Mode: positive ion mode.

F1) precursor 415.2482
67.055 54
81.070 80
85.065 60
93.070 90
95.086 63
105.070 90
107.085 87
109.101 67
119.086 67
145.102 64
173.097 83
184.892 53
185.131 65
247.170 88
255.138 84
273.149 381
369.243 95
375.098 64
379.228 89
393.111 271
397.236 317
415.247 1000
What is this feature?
The ion is C25H35O5+. Confidence 0.98. Observed at 220 s.
Fragment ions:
- m/z 67.055 C5H7+
- m/z 81.070 C6H9+
- m/z 85.065 C5H9O+
- m/z 93.070 C7H9+
- m/z 95.086 C7H11+
- m/z 105.070 C8H9+
- m/z 107.085 C8H11+
- m/z 109.101 C8H13+
- m/z 119.086 C9H11+
- m/z 145.102 C11H13+
- m/z 173.097 C12H13O+
- m/z 247.170 C16H23O2+ (C9H12O3 lost)
- m/z 255.138 C17H19O2+ (C8H16O3 lost)
- m/z 273.149 C17H21O3+ (C8H14O2 lost)
- m/z 369.243 C24H33O3+ (CH2O2 lost)
- m/z 379.228 C25H31O3+ (2 H2O lost)
- m/z 415.247 C25H35O5+ precursor

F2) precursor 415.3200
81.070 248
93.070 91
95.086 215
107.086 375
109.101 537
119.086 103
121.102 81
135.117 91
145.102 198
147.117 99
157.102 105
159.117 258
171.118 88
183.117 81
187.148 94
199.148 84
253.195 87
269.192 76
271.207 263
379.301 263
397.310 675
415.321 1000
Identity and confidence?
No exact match. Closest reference: Ecdysone, CC(C(O)CCC(C)(C)O)C1CCC2(O)C3=CC(=O)C4CC(O)C(O)CC4(C)C3CCC12C ([M+H-H2O]+ 447.3105), shifted by -31.9898 (-O2). That gives C27H43O3+. The formula is firmer than the structure. Observed at 217 s.
Fragment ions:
- m/z 81.070 C6H9+
- m/z 93.070 C7H9+
- m/z 95.086 C7H11+
- m/z 107.086 C8H11+
- m/z 109.101 C8H13+
- m/z 119.086 C9H11+
- m/z 121.102 C9H13+
- m/z 145.102 C11H13+
- m/z 147.117 C11H15+
- m/z 157.102 C12H13+
- m/z 159.117 C12H15+
- m/z 183.117 C14H15+
- m/z 199.148 C15H19+
- m/z 253.195 C19H25+ (C8H18O3 lost)
- m/z 271.207 C19H27O+ (C8H16O2 lost)
- m/z 379.301 C27H39O+ (2 H2O lost)
- m/z 397.310 C27H41O2+ (H2O lost)
- m/z 415.321 C27H43O3+ precursor

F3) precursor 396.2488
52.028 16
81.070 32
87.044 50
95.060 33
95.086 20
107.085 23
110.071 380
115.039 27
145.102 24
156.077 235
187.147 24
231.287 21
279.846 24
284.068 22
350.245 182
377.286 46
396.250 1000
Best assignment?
Ion C20H34N3O5+, likely [M+H]+ of C20H33N3O5; structure open. Class: Carboxylic acids and derivatives. Confidence 0.94. Observed at 205 s.
Ranked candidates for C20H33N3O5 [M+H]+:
- O=C(O)CCCCCCCCCCCCC(=O)NC(Cc1cnc[nH]1)C(=O)O (in silico), p=0.20
- other, p=0.80
Fragment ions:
- m/z 81.070 C6H9+
- m/z 87.044 C4H7O2+
- m/z 95.060 C5H7N2+
- m/z 95.086 C7H11+
- m/z 107.085 C8H11+
- m/z 110.071 C5H8N3+
- m/z 115.039 C5H7O3+
- m/z 145.102 C11H13+
- m/z 156.077 C6H10N3O2+
- m/z 350.245 C19H32N3O3+ (CH2O2 lost)
- m/z 396.250 C20H34N3O5+ precursor

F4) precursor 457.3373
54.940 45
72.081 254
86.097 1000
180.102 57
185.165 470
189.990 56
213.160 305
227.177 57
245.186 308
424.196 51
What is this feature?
Ion C23H45N4O5+, likely [M+H]+ of C23H44N4O5; structure open. Confidence 0.97. Observed at 209 s.
Fragment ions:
- m/z 72.081 C4H10N+
- m/z 86.097 C5H12N+
- m/z 180.102 C10H14NO2+
- m/z 185.165 C10H21N2O+
- m/z 213.160 C11H21N2O2+
- m/z 245.186 C12H25N2O3+

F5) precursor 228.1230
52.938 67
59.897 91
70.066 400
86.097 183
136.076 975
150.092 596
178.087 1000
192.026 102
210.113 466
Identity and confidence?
Ion C11H18NO4+, likely [M+H]+ of C11H17NO4; structure open. Confidence 0.92. Observed at 207 s.
Ranked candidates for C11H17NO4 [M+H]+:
- COC(=O)C1=C(C)NC(C)=C(C(O)OC)C1, p=0.09
- Dimetofrine, CNCC(O)c1cc(OC)c(O)c(OC)c1, p=0.04
- COC(=O)CCCN=CC(C(C)=O)=C(C)O, p=0.03
- other, p=0.84
Fragment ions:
- m/z 70.066 C4H8N+ (C7H10O4 lost)
- m/z 86.097 C5H12N+ (C6H6O4 lost)
- m/z 136.076 C8H10NO+ (C3H8O3 lost)
- m/z 150.092 C9H12NO+ (C2H6O3 lost)
- m/z 178.087 C10H12NO2+ (CH6O2 lost)
- m/z 210.113 C11H16NO3+ (H2O lost)

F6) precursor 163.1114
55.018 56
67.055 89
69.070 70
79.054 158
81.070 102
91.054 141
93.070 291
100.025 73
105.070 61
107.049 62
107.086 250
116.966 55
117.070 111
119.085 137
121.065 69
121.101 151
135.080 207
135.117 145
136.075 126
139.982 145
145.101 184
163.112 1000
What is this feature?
The ion is C11H15O+. Confidence 1.00. Observed at 212 s.
Fragment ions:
- m/z 55.018 C3H3O+ (C8H12 lost)
- m/z 67.055 C5H7+ (C6H8O lost)
- m/z 69.070 C5H9+ (C6H6O lost)
- m/z 79.054 C6H7+ (C5H8O lost)
- m/z 81.070 C6H9+ (C5H6O lost)
- m/z 91.054 C7H7+ (C4H8O lost)
- m/z 93.070 C7H9+ (C4H6O lost)
- m/z 105.070 C8H9+ (C3H6O lost)
- m/z 107.049 C7H7O+ (C4H8 lost)
- m/z 107.086 C8H11+ (C3H4O lost)
- m/z 117.070 C9H9+ (C2H6O lost)
- m/z 119.085 C9H11+ (C2H4O lost)
- m/z 121.065 C8H9O+ (C3H6 lost)
- m/z 121.101 C9H13+ (C2H2O lost)
- m/z 135.080 C9H11O+ (C2H4 lost)
- m/z 135.117 C10H15+ (CO lost)
- m/z 145.101 C11H13+ (H2O lost)
- m/z 163.112 C11H15O+ precursor

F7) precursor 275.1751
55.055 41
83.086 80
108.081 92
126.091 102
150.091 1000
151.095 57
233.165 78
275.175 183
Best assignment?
Tentative composition C16H23N2O2+. Confidence 0.73. Observed at 220 s.
Fragment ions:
- m/z 55.055 C4H7+
- m/z 83.086 C6H11+ (C10H12N2O2 lost)
- m/z 108.081 C7H10N+ (C9H13NO2 lost)
- m/z 126.091 C7H12NO+ (C9H11NO lost)
- m/z 150.091 C9H12NO+ (C7H11NO lost)
- m/z 233.165 C14H21N2O+ (C2H2O lost)
- m/z 275.175 C16H23N2O2+ precursor

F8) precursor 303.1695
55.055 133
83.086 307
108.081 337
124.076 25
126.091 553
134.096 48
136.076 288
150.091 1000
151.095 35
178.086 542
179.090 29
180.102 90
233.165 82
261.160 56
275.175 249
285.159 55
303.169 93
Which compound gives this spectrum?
The ion is C17H23N2O3+. Confidence 0.99. Observed at 219 s.
Fragment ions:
- m/z 55.055 C4H7+
- m/z 83.086 C6H11+
- m/z 108.081 C7H10N+ (C10H13NO3 lost)
- m/z 126.091 C7H12NO+ (C10H11NO2 lost)
- m/z 134.096 C9H12N+ (C8H11NO3 lost)
- m/z 136.076 C8H10NO+ (C9H13NO2 lost)
- m/z 150.091 C9H12NO+ (C8H11NO2 lost)
- m/z 178.086 C10H12NO2+ (C7H11NO lost)
- m/z 180.102 C10H14NO2+ (C7H9NO lost)
- m/z 233.165 C14H21N2O+ (C3H2O2 lost)
- m/z 261.160 C15H21N2O2+ (C2H2O lost)
- m/z 275.175 C16H23N2O2+ (CO lost)
- m/z 285.159 C17H21N2O2+ (H2O lost)
- m/z 303.169 C17H23N2O3+ precursor

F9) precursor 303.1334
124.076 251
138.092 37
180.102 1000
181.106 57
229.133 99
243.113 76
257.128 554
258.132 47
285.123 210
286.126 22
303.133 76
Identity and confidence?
Ion C16H19N2O4+, likely [M+H]+ of C16H18N2O4; structure open. Confidence 0.93. Observed at 215 s.
Ranked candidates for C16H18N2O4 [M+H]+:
- C=CC1=C(C)C(=CC2=C(C)C(CCC(=O)O)C(=O)N2)NC1=O, p=0.17
- other, p=0.83
Fragment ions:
- m/z 124.076 C7H10NO+ (C9H9NO3 lost)
- m/z 180.102 C10H14NO2+ (C6H5NO2 lost)
- m/z 229.133 C14H17N2O+ (C2H2O3 lost)
- m/z 243.113 C14H15N2O2+ (C2H4O2 lost)
- m/z 257.128 C15H17N2O2+ (CH2O2 lost)
- m/z 285.123 C16H17N2O3+ (H2O lost)
- m/z 303.133 C16H19N2O4+ precursor

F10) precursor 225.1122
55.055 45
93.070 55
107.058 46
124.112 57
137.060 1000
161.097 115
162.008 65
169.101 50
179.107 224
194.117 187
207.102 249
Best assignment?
Ion C12H17O4+, likely [M+H]+ of C12H16O4; structure open. Confidence 0.97. Observed at 202 s.
Fragment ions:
- m/z 55.055 C4H7+ (C8H10O4 lost)
- m/z 93.070 C7H9+ (C5H8O4 lost)
- m/z 137.060 C8H9O2+ (C4H8O2 lost)
- m/z 161.097 C11H13O+ (CH2O2 + H2O lost)
- m/z 179.107 C11H15O2+ (CH2O2 lost)
- m/z 207.102 C12H15O3+ (H2O lost)

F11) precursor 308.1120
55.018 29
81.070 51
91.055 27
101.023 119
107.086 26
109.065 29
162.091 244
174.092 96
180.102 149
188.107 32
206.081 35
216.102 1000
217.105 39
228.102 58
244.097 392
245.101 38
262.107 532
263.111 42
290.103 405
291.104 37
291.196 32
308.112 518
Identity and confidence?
Ion C15H18NO6+, likely [M+H]+ of C15H17NO6; structure open. Confidence 0.86. Observed at 218 s.
Fragment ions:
- m/z 81.070 C6H9+
- m/z 101.023 C4H5O3+
- m/z 162.091 C10H12NO+ (C5H6O5 lost)
- m/z 174.092 C11H12NO+ (C4H6O5 lost)
- m/z 180.102 C10H14NO2+ (C5H4O4 lost)
- m/z 216.102 C13H14NO2+ (C2H4O4 lost)
- m/z 228.102 C14H14NO2+ (CH4O4 lost)
- m/z 244.097 C14H14NO3+ (CH2O2 + H2O lost)
- m/z 262.107 C14H16NO4+ (CH2O2 lost)
- m/z 290.103 C15H16NO5+ (H2O lost)
- m/z 308.112 C15H18NO6+ precursor

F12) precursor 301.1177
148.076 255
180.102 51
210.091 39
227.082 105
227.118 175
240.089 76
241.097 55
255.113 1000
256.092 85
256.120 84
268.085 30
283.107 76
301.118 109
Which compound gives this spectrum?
Ion C16H17N2O4+, likely [M+H]+ of C16H16N2O4; structure open. Confidence 0.82. Observed at 209 s.
Ranked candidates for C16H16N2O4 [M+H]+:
- C=CC1=C(C)C(=CC2=C(C)C(=CCC(=O)O)C(=O)N2)NC1=O (in silico), p=0.05
- C=CC1=C(C)C(=O)NC1=CC1=C(C)C(=CCC(=O)O)C(=O)N1 (in silico), p=0.05
- other, p=0.90
Fragment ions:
- m/z 148.076 C9H10NO+ (C7H7NO3 lost)
- m/z 180.102 C10H14NO2+ (C6H3NO2 lost)
- m/z 227.082 C13H11N2O2+ (C3H6O2 lost)
- m/z 227.118 C14H15N2O+ (C2H2O3 lost)
- m/z 241.097 C14H13N2O2+ (C2H4O2 lost)
- m/z 255.113 C15H15N2O2+ (CH2O2 lost)
- m/z 283.107 C16H15N2O3+ (H2O lost)
- m/z 301.118 C16H17N2O4+ precursor

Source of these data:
Species: Rattus norvegicus
Mass spectrometer: Q Exactive
Preparation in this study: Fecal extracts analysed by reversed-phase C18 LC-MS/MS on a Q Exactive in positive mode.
Sample: setting: normal light-dark cycle; material: feces; treatment: control diet
Dataset: ONR Primary - Rat - fecal
